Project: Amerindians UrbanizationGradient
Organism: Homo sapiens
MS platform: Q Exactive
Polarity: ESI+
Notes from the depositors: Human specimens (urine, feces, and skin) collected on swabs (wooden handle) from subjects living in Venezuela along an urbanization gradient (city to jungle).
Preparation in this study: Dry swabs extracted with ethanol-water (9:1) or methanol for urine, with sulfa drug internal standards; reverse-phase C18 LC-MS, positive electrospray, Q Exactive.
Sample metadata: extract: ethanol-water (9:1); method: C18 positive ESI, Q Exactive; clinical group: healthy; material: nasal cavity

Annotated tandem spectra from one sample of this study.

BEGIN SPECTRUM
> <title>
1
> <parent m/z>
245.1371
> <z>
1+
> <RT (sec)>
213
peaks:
55.0548, 23.5% [C4H7+]
57.0340, 11.9% [C3H5O+]
67.0547, 13.6% [C5H7+]
69.0338, 6.5% [C4H5O+]
69.0704, 8.0% [C5H9+]
79.0547, 10.9% [C6H7+]
81.0702, 16.5% [C6H9+]
83.0857, 25.9% [C6H11+]
93.0699, 8.8% [C7H9+]
95.0854, 6.2% [C7H11+]
97.1013, 87.0% [C7H13+]
107.0857, 22.8% [C8H11+]
125.0962, 100.0%
129.0700, 7.5% [C10H9+]
135.0808, 12.1% [C9H11O+]
143.1067, 6.9% [C8H15O2+]
153.0913, 7.9% [C9H13O2+ loss of C3H8O3]
171.1025, 14.9% [C9H15O3+ loss of C3H6O2]
189.1122, 83.1% [C9H17O4+ loss of C3H4O]
213.0964, 5.8%
227.1279, 16.2% [C12H19O4+ loss of H2O]
245.1378, 90.6% [precursor]
END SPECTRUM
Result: Composition C12H21O5+; not identified further. Estimated probability 1.00.

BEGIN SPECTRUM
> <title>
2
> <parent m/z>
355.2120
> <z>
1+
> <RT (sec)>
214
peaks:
55.0548, 23.2% [C4H7+]
67.0546, 14.8% [C5H7+]
71.0496, 14.0% [C4H7O+]
81.0700, 16.2% [C6H9+]
83.0857, 66.7% [C6H11+]
93.0700, 15.2% [C7H9+]
95.0857, 15.7% [C7H11+]
97.1013, 44.6% [C7H13+]
99.0441, 25.7% [C5H7O2+]
107.0856, 28.0% [C8H11+]
111.0804, 45.9% [C7H11O+]
125.0962, 67.5%
127.1117, 20.2% [C8H15O+]
129.0911, 24.3% [C7H13O2+]
135.0805, 13.5% [C9H11O+]
139.0755, 25.0% [C8H11O2+]
153.0907, 15.6% [C9H13O2+]
155.1065, 17.7% [C9H15O2+]
167.0705, 16.4% [C9H11O3+]
175.0968, 45.2% [C8H15O4+]
189.1122, 42.6% [C9H17O4+]
355.2114, 100.0% [precursor]
END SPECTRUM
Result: Best ion formula, uncertain: C19H31O6+. Estimated probability 0.88.

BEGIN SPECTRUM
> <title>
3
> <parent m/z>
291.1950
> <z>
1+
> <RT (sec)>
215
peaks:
71.0495, 17.1% [C4H7O+]
81.0701, 26.7% [C6H9+]
83.0494, 16.4% [C5H7O+]
93.0699, 20.7% [C7H9+]
95.0856, 19.5% [C7H11+]
99.0441, 35.2% [C5H7O2+]
107.0855, 25.1% [C8H11+]
109.0650, 22.1% [C7H9O+]
119.0854, 20.4% [C9H11+]
121.1013, 15.7%
123.0805, 22.8% [C8H11O+]
125.0962, 16.8%
135.0806, 19.9% [C9H11O+]
145.1012, 20.7% [C11H13+]
149.0961, 24.6% [C10H13O+]
163.1120, 34.2% [C11H15O+]
171.1169, 15.9% [C13H15+]
187.1118, 18.5% [C13H15O+]
205.1224, 21.6% [C13H17O2+ loss of C5H10O]
233.0137, 18.9%
273.1844, 31.1% [C18H25O2+ loss of H2O]
291.1950, 100.0% [precursor]
END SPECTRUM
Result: Composition C18H27O3+; not identified further. Estimated probability 1.00.

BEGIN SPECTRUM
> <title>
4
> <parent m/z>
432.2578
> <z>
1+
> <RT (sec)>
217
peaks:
55.0548, 9.0% [C4H7+]
67.0546, 12.1% [C5H7+]
71.0494, 8.8% [C4H7O+]
79.0545, 8.7% [C6H7+]
81.0701, 16.0% [C6H9+]
83.0857, 11.4% [C6H11+]
85.0650, 9.2% [C5H9O+]
93.0701, 9.9% [C7H9+]
95.0854, 8.7% [C7H11+]
97.1013, 25.9% [C7H13+]
99.0441, 18.1% [C5H7O2+]
107.0857, 31.1% [C8H11+]
109.1012, 10.2% [C8H13+]
125.0962, 48.0%
133.1011, 12.1% [C10H13+]
135.0805, 19.2% [C9H11O+]
153.0912, 19.1% [C9H13O2+]
170.1177, 100.0% [C9H16NO2+]
189.1122, 29.1% [C9H17O4+]
227.1281, 40.1% [C12H19O4+]
245.1380, 17.7% [C12H21O5+]
414.2494, 26.0% [C21H36NO7+ loss of H2O]
END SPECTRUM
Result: Likely formula C21H37NO8 ([M+H]+, ion C21H38NO8+). Estimated probability 0.92.

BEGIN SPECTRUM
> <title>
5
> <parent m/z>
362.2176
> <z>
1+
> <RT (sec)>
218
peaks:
69.0703, 4.9% [C5H9+]
81.0702, 7.1% [C6H9+]
85.0286, 8.3% [C4H5O2+]
93.0701, 6.3% [C7H9+]
95.0855, 6.3% [C7H11+]
97.0650, 15.4% [C6H9O+]
99.0804, 4.3% [C6H11O+]
107.0856, 6.2% [C8H11+]
111.0805, 32.4% [C7H11O+]
121.1012, 6.3%
125.0598, 8.3% [C7H9O2+]
125.0962, 4.6%
139.0754, 18.5% [C8H11O2+]
139.1117, 8.7% [C9H15O+]
149.0965, 4.0% [C10H13O+]
157.0862, 100.0% [C8H13O3+]
163.1123, 4.7% [C11H15O+]
167.0704, 9.1% [C9H11O3+]
203.1277, 12.6% [C10H19O4+]
249.1853, 7.9% [C16H25O2+]
309.1695, 8.1% [C17H25O5+ loss of 2 H2O + NH3]
327.1806, 13.3% [C17H27O6+ loss of H2O + NH3]
END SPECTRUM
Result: Likely formula C17H28O7 ([M+NH4]+, ion C17H32NO7+). Estimated probability 0.97.
Candidates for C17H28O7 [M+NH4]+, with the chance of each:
Monic acid A, CC(=CC(=O)O)CC1OCC(CC2OC2C(C)C(C)O)C(O)C1O 28%
other 72%

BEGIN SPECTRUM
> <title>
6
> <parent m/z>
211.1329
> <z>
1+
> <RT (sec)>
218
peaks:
71.0495, 20.8% [C4H7O+]
81.0701, 25.9% [C6H9+]
85.0650, 58.0% [C5H9O+]
93.0700, 21.7% [C7H9+]
95.0857, 25.3% [C7H11+]
99.0441, 100.0% [C5H7O2+]
99.0806, 18.7% [C6H11O+]
101.0598, 22.7% [C5H9O2+]
105.0699, 22.9% [C8H9+]
107.0856, 25.8% [C8H11+]
109.0649, 20.0% [C7H9O+]
113.0598, 35.5% [C6H9O2+ loss of C6H10O]
119.0857, 21.2% [C9H11+ loss of C3H8O3]
125.0961, 28.5%
133.1012, 63.4% [C10H13+ loss of C2H6O3]
135.1170, 29.4% [C10H15+ loss of C2H4O3]
147.1169, 26.0% [C11H15+ loss of CH2O2 + H2O]
151.1121, 19.0% [C10H15O+ loss of C2H4O2]
153.0911, 30.3% [C9H13O2+ loss of C3H6O]
175.1120, 36.1% [C12H15O+ loss of 2 H2O]
175.1481, 24.4%
193.1224, 37.5% [C12H17O2+ loss of H2O]
END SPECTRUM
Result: Composition C12H19O3+; not identified further. Estimated probability 1.00.

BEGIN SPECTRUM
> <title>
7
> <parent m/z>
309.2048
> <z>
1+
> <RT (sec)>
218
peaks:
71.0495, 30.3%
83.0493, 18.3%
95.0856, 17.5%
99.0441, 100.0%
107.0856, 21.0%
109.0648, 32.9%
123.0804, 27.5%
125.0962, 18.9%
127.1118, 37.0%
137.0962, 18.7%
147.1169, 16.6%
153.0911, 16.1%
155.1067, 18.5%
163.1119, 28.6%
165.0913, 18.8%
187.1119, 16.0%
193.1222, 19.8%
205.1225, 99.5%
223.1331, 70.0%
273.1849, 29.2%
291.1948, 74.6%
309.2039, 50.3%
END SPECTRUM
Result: Unassigned.

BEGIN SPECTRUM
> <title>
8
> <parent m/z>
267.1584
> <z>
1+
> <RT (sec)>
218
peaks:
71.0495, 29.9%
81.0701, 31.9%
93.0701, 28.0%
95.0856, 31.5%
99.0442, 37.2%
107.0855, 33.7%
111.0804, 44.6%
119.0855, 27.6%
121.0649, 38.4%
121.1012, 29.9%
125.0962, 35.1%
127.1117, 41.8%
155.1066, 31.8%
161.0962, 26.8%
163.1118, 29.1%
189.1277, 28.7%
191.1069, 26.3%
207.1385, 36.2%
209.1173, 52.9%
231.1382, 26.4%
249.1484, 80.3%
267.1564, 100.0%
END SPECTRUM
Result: No annotation.

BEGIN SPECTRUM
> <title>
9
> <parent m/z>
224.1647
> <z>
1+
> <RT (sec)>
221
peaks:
71.0495, 18.0% [C4H7O+]
81.0701, 12.6% [C6H9+]
95.0856, 14.6% [C7H11+]
97.1013, 12.7% [C7H13+]
99.0442, 22.8% [C5H7O2+]
107.0856, 30.2% [C8H11+]
109.0650, 12.1% [C7H9O+]
113.9637, 32.8%
121.1012, 13.2%
125.0962, 48.6%
131.9739, 12.5%
134.0964, 100.0%
141.9587, 18.9%
143.1068, 77.4% [C8H15O2+ loss of C5H7N]
149.0959, 11.7% [C10H13O+ loss of C3H9NO]
155.9752, 11.8%
159.9694, 25.5%
188.1432, 18.1% [C13H18N+ loss of 2 H2O]
192.0905, 17.2%
206.1542, 31.1% [C13H20NO+ loss of H2O]
207.1383, 15.6% [C13H19O2+ loss of NH3]
224.1644, 12.6% [precursor]
END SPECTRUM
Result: Composition C13H22NO2+; not identified further. Estimated probability 1.00.

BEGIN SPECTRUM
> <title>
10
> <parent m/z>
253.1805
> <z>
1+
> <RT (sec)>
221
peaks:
69.0703, 51.4% [C5H9+]
81.0701, 100.0% [C6H9+]
85.0651, 46.9% [C5H9O+]
93.0701, 74.4% [C7H9+]
95.0491, 43.2% [C6H7O+]
95.0856, 73.8% [C7H11+]
97.0648, 43.1% [C6H9O+]
105.0702, 50.6% [C8H9+]
107.0854, 91.4% [C8H11+]
109.0648, 68.8% [C7H9O+]
109.1013, 58.0% [C8H13+]
111.0805, 52.9% [C7H11O+]
119.0858, 71.7% [C9H11+]
121.1013, 52.9%
123.0801, 69.5% [C8H11O+]
125.0962, 54.0%
133.1013, 58.5% [C10H13+]
135.1172, 49.6% [C10H15+]
147.1170, 55.5% [C11H15+]
149.0963, 48.0% [C10H13O+]
151.1116, 48.0% [C10H15O+]
235.1699, 75.1% [C15H23O2+ loss of H2O]
END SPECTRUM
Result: Likely formula C15H24O3 ([M+H]+, ion C15H25O3+). Estimated probability 0.79.

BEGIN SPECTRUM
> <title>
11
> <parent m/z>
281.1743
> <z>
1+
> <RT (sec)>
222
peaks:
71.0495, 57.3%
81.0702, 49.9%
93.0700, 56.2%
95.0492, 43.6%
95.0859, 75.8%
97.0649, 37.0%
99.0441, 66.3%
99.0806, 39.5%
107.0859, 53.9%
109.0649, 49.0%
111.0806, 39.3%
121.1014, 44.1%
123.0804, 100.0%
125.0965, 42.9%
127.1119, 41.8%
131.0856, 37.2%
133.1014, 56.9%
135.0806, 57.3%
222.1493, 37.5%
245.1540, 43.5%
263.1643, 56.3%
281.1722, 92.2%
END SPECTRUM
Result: No annotation.

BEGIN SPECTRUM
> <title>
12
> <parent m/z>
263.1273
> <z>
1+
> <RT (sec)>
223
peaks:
71.0495, 7.4% [C4H7O+]
81.0701, 7.8% [C6H9+]
95.0856, 7.0% [C7H11+]
99.0442, 40.5% [C5H7O2+]
109.0649, 7.8% [C7H9O+]
121.0650, 8.0% [C8H9O+]
135.0804, 10.3% [C9H11O+]
147.0805, 13.3% [C10H11O+]
148.0885, 44.0% [C10H12O+•]
149.0599, 100.0% [C9H9O2+]
161.0962, 12.9% [C11H13O+]
163.0755, 9.3% [C10H11O2+]
175.1118, 9.2% [C12H15O+ loss of C3H4O3]
185.0968, 8.0% [C13H13O+ loss of C2H6O3]
199.1122, 8.4% [C14H15O+ loss of CH2O2 + H2O]
203.1069, 27.6% [C13H15O2+ loss of C2H4O2]
217.1223, 14.2% [C14H17O2+ loss of CH2O2]
221.1175, 29.5% [C13H17O3+ loss of C2H2O]
227.1072, 10.9% [C15H15O2+ loss of 2 H2O]
245.1172, 29.9% [C15H17O3+ loss of H2O]
245.1554, 9.3%
263.1277, 59.2% [precursor]
END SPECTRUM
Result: Composition C15H19O4+; not identified further. Estimated probability 1.00.

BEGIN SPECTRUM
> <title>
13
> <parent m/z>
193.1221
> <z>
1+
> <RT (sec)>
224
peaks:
81.0700, 23.3% [C6H9+]
83.0493, 14.2% [C5H7O+]
91.0543, 14.8% [C7H7+]
93.0701, 38.7% [C7H9+]
95.0857, 16.0% [C7H11+ loss of C5H6O2]
99.0443, 24.6% [C5H7O2+ loss of C7H10]
105.0700, 69.9% [C8H9+ loss of C4H8O2]
107.0857, 27.7% [C8H11+ loss of C4H6O2]
107.9599, 19.5%
109.1013, 13.0% [C8H13+ loss of C4H4O2]
119.0857, 35.1% [C9H11+ loss of C3H6O2]
131.0857, 13.7% [C10H11+ loss of C2H6O2]
133.0648, 42.1% [C9H9O+ loss of C3H8O]
133.1012, 100.0% [C10H13+ loss of C2H4O2]
135.0441, 21.5% [C8H7O2+ loss of C4H10]
135.0805, 22.1% [C9H11O+ loss of C3H6O]
135.1168, 60.7% [C10H15+ loss of C2H2O2]
147.1170, 84.2% [C11H15+ loss of CH2O2]
161.0603, 39.2%
175.1118, 36.2% [C12H15O+ loss of H2O]
175.1484, 48.1%
193.1225, 53.8% [precursor]
END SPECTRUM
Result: Composition C12H17O2+; not identified further. Estimated probability 1.00.

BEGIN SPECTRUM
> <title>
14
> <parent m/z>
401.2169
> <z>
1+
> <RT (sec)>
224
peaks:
55.0548, 28.8% [C4H7+]
67.0546, 8.4% [C5H7+]
69.0702, 13.2% [C5H9+]
79.0544, 6.1% [C6H7+]
83.0857, 100.0% [C6H11+]
93.0700, 7.3% [C7H9+]
97.1013, 61.1% [C7H13+]
107.0856, 13.5% [C8H11+]
111.0805, 43.6% [C7H11O+]
125.0962, 67.5%
129.0911, 10.8% [C7H13O2+]
135.0804, 7.5% [C9H11O+]
139.0754, 7.6% [C8H11O2+]
153.0911, 5.8% [C9H13O2+]
157.0861, 19.8% [C8H13O3+]
171.1017, 8.4% [C9H15O3+]
175.0966, 53.7% [C8H15O4+]
189.1122, 43.7% [C9H17O4+]
213.1123, 27.4% [C11H17O4+]
227.1280, 29.7% [C12H19O4+]
383.2066, 8.5% [C20H31O7+ loss of H2O]
401.2172, 44.7% [precursor]
END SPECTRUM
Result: Best ion formula, uncertain: C20H33O8+. Estimated probability 0.70.

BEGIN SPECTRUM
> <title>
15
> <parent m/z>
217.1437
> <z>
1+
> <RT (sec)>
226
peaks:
55.0184, 2.4%
55.0548, 60.7% [C4H7+]
56.9653, 7.2%
57.0340, 24.3% [C3H5O+]
67.0547, 15.5% [C5H7+]
69.0338, 4.3% [C4H5O+]
69.0703, 18.8% [C5H9+]
71.0494, 2.2%
79.0545, 37.7% [C6H7+]
81.0701, 20.5% [C6H9+]
83.0493, 7.3% [C5H7O+]
83.0857, 37.8% [C6H11+]
95.0855, 5.9% [C7H11+]
97.1013, 100.0% [C7H13+]
107.0856, 40.2% [C8H11+]
125.0962, 58.0%
143.1066, 7.4% [C8H15O2+ loss of C3H6O2]
159.1166, 4.8%
176.0955, 4.5%
185.1010, 9.1%
194.1062, 4.3%
217.1435, 98.0% [precursor]
END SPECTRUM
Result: Composition C11H21O4+; not identified further. Possibly formed in the source. Estimated probability 1.00.

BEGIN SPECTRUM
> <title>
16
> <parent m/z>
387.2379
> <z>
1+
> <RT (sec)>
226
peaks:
55.0548, 32.4% [C4H7+]
67.0546, 12.3% [C5H7+]
69.0339, 7.4% [C4H5O+]
69.0702, 8.6% [C5H9+]
79.0545, 20.5% [C6H7+]
81.0701, 13.0% [C6H9+]
83.0494, 3.8%
83.0857, 32.9% [C6H11+]
93.0700, 4.0%
97.1013, 89.8% [C7H13+]
107.0856, 28.3% [C8H11+]
125.0962, 100.0%
135.0804, 7.4% [C9H11O+]
143.1067, 11.5% [C8H15O2+]
153.0910, 8.9% [C9H13O2+]
171.1017, 11.6% [C9H15O3+]
189.1122, 64.4% [C9H17O4+]
199.1328, 6.7% [C11H19O3+]
227.1280, 12.5% [C12H19O4+]
245.1377, 5.4% [C12H21O5+]
369.2287, 6.3% [C20H33O6+ loss of H2O]
387.2380, 36.9% [precursor]
END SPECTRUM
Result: Composition C20H35O7+; not identified further. Estimated probability 1.00.

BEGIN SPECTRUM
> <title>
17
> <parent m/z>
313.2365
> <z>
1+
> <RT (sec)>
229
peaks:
67.0546, 88.7% [C5H7+]
69.0703, 49.9% [C5H9+]
79.0546, 42.6% [C6H7+]
81.0701, 100.0% [C6H9+]
83.0857, 66.7% [C6H11+]
93.0701, 76.7% [C7H9+]
95.0857, 91.7% [C7H11+]
97.0649, 36.5% [C6H9O+]
97.1012, 60.2% [C7H13+]
99.0806, 38.7% [C6H11O+]
107.0857, 83.9% [C8H11+]
109.1013, 88.3% [C8H13+]
119.0858, 38.8% [C9H11+]
121.1013, 60.3%
123.0805, 44.4% [C8H11O+]
125.0963, 92.7%
133.1014, 47.3% [C10H13+]
135.1167, 45.9% [C10H15+]
139.1120, 42.3% [C9H15O+]
173.1175, 43.8% [C9H17O3+]
277.2161, 66.4% [C18H29O2+ loss of 2 H2O]
295.2260, 39.9% [C18H31O3+ loss of H2O]
END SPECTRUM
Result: Composition C18H33O4+; not identified further. Estimated probability 1.00.

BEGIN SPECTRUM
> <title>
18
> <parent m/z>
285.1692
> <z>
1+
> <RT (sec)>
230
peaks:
81.0338, 81.9% [C5H5O+]
81.0701, 31.2% [C6H9+]
83.0857, 67.3% [C6H11+]
85.0286, 23.3% [C4H5O2+]
85.0650, 20.0% [C5H9O+]
91.0543, 20.7% [C7H7+]
95.0492, 44.2% [C6H7O+]
95.0856, 26.9% [C7H11+]
107.0857, 22.1% [C8H11+]
111.0806, 31.2% [C7H11O+]
119.0857, 27.8% [C9H11+]
121.1013, 23.5%
125.0963, 26.0%
133.1012, 20.5% [C10H13+]
147.1170, 30.2% [C11H15+]
156.0114, 29.1%
157.1012, 23.7% [C12H13+]
175.1117, 30.4% [C12H15O+]
193.1226, 100.0% [C12H17O2+ loss of C3H8O3]
211.1332, 47.0% [C12H19O3+ loss of C3H6O2]
267.1589, 22.0% [C15H23O4+ loss of H2O]
285.1685, 46.0% [precursor]
END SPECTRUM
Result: Composition C15H25O5+; not identified further. Estimated probability 1.00.

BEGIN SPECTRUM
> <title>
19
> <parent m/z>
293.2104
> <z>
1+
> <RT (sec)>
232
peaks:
71.0495, 40.7% [C4H7O+]
81.0701, 44.5% [C6H9+]
93.0700, 43.8% [C7H9+]
95.0856, 64.6% [C7H11+]
99.0441, 77.5% [C5H7O2+]
105.0700, 34.0% [C8H9+]
107.0856, 58.3% [C8H11+]
109.1013, 45.5% [C8H13+]
119.0856, 39.4% [C9H11+]
121.1013, 35.6%
123.0804, 39.0% [C8H11O+]
125.0599, 34.1% [C7H9O2+]
127.1120, 31.0% [C8H15O+]
133.1012, 32.5% [C10H13+]
137.0964, 31.8% [C9H13O+]
145.1012, 29.6% [C11H13+]
147.1167, 30.8% [C11H15+]
149.0962, 45.7% [C10H13O+]
151.1120, 46.7% [C10H15O+]
163.1120, 31.9% [C11H15O+]
275.2001, 70.4% [C18H27O2+ loss of H2O]
293.2107, 100.0% [precursor]
END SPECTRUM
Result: Composition C18H29O3+; not identified further. Estimated probability 1.00.

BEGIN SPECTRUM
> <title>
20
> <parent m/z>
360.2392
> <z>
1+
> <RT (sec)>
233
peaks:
55.0548, 37.7% [C4H7+]
71.0495, 36.9% [C4H7O+]
81.0700, 62.0% [C6H9+]
83.0859, 31.2% [C6H11+]
93.0700, 40.3% [C7H9+]
95.0492, 29.6% [C6H7O+]
95.0856, 67.8% [C7H11+]
97.1015, 53.5% [C7H13+]
99.0441, 92.9% [C5H7O2+]
99.0806, 41.3% [C6H11O+]
107.0857, 57.8% [C8H11+]
109.1013, 39.0% [C8H13+]
111.0803, 34.4% [C7H11O+]
119.0854, 30.3% [C9H11+]
123.0805, 66.4% [C8H11O+]
125.0961, 100.0%
137.0962, 29.7% [C9H13O+]
141.0912, 32.3% [C8H13O2+]
153.0911, 30.2% [C9H13O2+]
155.1068, 29.0% [C9H15O2+]
289.1791, 46.8% [C18H25O3+ loss of H9NO3]
307.1898, 59.7% [C18H27O4+ loss of 2 H2O + NH3]
END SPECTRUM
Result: Likely formula C18H30O6 ([M+NH4]+, ion C18H34NO6+). Estimated probability 0.98.

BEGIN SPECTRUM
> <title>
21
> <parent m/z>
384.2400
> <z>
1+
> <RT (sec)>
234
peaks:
67.0546, 23.9% [C5H7+]
81.0701, 27.3% [C6H9+]
93.0700, 33.0% [C7H9+]
95.0857, 98.1% [C7H11+]
97.0650, 27.4% [C6H9O+]
97.1013, 30.4% [C7H13+]
99.0442, 100.0% [C5H7O2+]
107.0857, 40.1% [C8H11+]
121.1012, 25.9%
123.0805, 31.8% [C8H11O+]
125.0962, 40.8%
149.0963, 30.0% [C10H13O+]
165.0911, 25.5% [C10H13O2+]
167.1067, 29.1% [C10H15O2+]
183.1016, 32.8% [C10H15O3+]
205.1228, 36.6% [C13H17O2+]
209.1169, 30.0% [C12H17O3+]
223.1333, 31.6% [C13H19O3+]
267.1590, 69.9% [C15H23O4+]
331.1912, 31.0% [C20H27O4+ loss of 2 H2O + NH3]
349.2012, 74.9% [C20H29O5+ loss of H2O + NH3]
384.2444, 41.9%
END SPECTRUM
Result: Likely formula C20H30O6 ([M+NH4]+, ion C20H34NO6+). Estimated probability 0.94.

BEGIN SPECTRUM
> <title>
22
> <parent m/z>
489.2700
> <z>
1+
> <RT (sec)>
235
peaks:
67.0546, 15.3% [C5H7+]
81.0701, 16.4% [C6H9+]
83.0858, 11.5% [C6H11+]
93.0700, 15.0% [C7H9+]
97.1013, 36.6% [C7H13+]
107.0493, 17.8% [C7H7O+]
107.0857, 22.2% [C8H11+]
111.0443, 12.2% [C6H7O2+]
121.1012, 17.2%
125.0962, 48.0%
135.1168, 20.4% [C10H15+]
145.1014, 20.1% [C11H13+]
163.1119, 40.7% [C11H15O+]
173.0963, 13.4% [C12H13O+]
181.1222, 15.3% [C11H17O2+]
189.1120, 31.8% [C9H17O4+]
191.1068, 19.3% [C12H15O2+]
227.1281, 100.0% [C12H19O4+]
245.1382, 41.9% [C12H21O5+]
265.1433, 44.4% [C15H21O4+]
283.1539, 27.7% [C15H23O5+]
471.2587, 21.0% [C24H39O9+ loss of H2O]
END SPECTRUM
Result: Composition C24H41O10+; not identified further. Estimated probability 0.98.

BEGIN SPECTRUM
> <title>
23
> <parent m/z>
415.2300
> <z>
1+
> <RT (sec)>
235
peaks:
55.0548, 20.5% [C4H7+]
67.0546, 9.2% [C5H7+]
69.0339, 7.2% [C4H5O+]
69.0702, 4.3% [C5H9+]
79.0545, 7.1% [C6H7+]
81.0701, 6.8% [C6H9+]
83.0857, 25.9% [C6H11+]
93.0700, 4.7% [C7H9+]
97.1013, 87.2% [C7H13+]
107.0856, 22.1% [C8H11+]
109.1013, 2.4%
111.0805, 2.9%
125.0962, 100.0%
126.0995, 3.5%
135.0805, 9.0% [C9H11O+]
143.1068, 6.2% [C8H15O2+]
153.0911, 8.1% [C9H13O2+]
171.1017, 12.4% [C9H15O3+]
189.1122, 59.0% [C9H17O4+]
227.1280, 35.6% [C12H19O4+]
397.2226, 6.4% [C21H33O7+ loss of H2O]
415.2332, 26.4% [precursor]
END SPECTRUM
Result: Composition C21H35O8+; not identified further. Estimated probability 0.94.

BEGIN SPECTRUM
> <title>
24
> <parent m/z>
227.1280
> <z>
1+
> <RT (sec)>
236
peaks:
55.0548, 13.3% [C4H7+]
67.0547, 15.9% [C5H7+]
69.0703, 4.8% [C5H9+]
79.0545, 9.3% [C6H7+]
81.0701, 8.1% [C6H9+]
83.0857, 10.2% [C6H11+]
93.0700, 7.5% [C7H9+]
95.0857, 4.2% [C7H11+]
97.1013, 40.3% [C7H13+]
99.0442, 4.4% [C5H7O2+]
107.0856, 15.9% [C8H11+]
109.1013, 15.5% [C8H13+]
123.0806, 6.8% [C8H11O+]
125.0962, 51.5%
135.0806, 7.2% [C9H11O+ loss of C3H8O3]
151.1119, 7.0% [C10H15O+ loss of C2H4O3]
153.0913, 4.9% [C9H13O2+ loss of C3H6O2]
162.0077, 4.3%
171.1018, 6.8% [C9H15O3+ loss of C3H4O]
189.1122, 30.9% [C9H17O4+ loss of C3H2]
209.1537, 6.3%
227.1281, 100.0% [precursor]
END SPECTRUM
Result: Composition C12H19O4+; not identified further. Possibly formed in the source. Estimated probability 1.00.

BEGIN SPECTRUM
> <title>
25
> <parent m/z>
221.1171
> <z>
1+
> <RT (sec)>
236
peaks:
81.0338, 18.7% [C5H5O+]
81.0702, 19.2% [C6H9+]
91.0543, 19.8% [C7H7+]
93.0701, 15.4% [C7H9+]
95.0490, 20.0% [C6H7O+]
95.0856, 20.6% [C7H11+]
105.0701, 35.2% [C8H9+]
109.0286, 100.0% [C6H5O2+]
119.0857, 40.2% [C9H11+]
121.1013, 15.4%
123.0443, 22.9% [C7H7O2+ loss of C6H10O]
129.0701, 13.8% [C10H9+ loss of C3H8O3]
133.0647, 20.8% [C9H9O+ loss of C4H8O2]
133.1010, 18.2% [C10H13+ loss of C3H4O3]
135.0805, 13.8% [C9H11O+ loss of C4H6O2]
147.1168, 32.6% [C11H15+ loss of C2H2O3]
151.0392, 23.1% [C8H7O3+ loss of C5H10]
157.1015, 35.2% [C12H13+ loss of CH2O2 + H2O]
165.1276, 18.5% [C11H17O+ loss of C2O2]
175.1120, 29.8% [C12H15O+ loss of CH2O2]
193.1222, 39.9% [C12H17O2+ loss of CO]
221.1170, 37.5% [precursor]
END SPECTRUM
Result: Composition C13H17O3+; not identified further. Estimated probability 1.00.
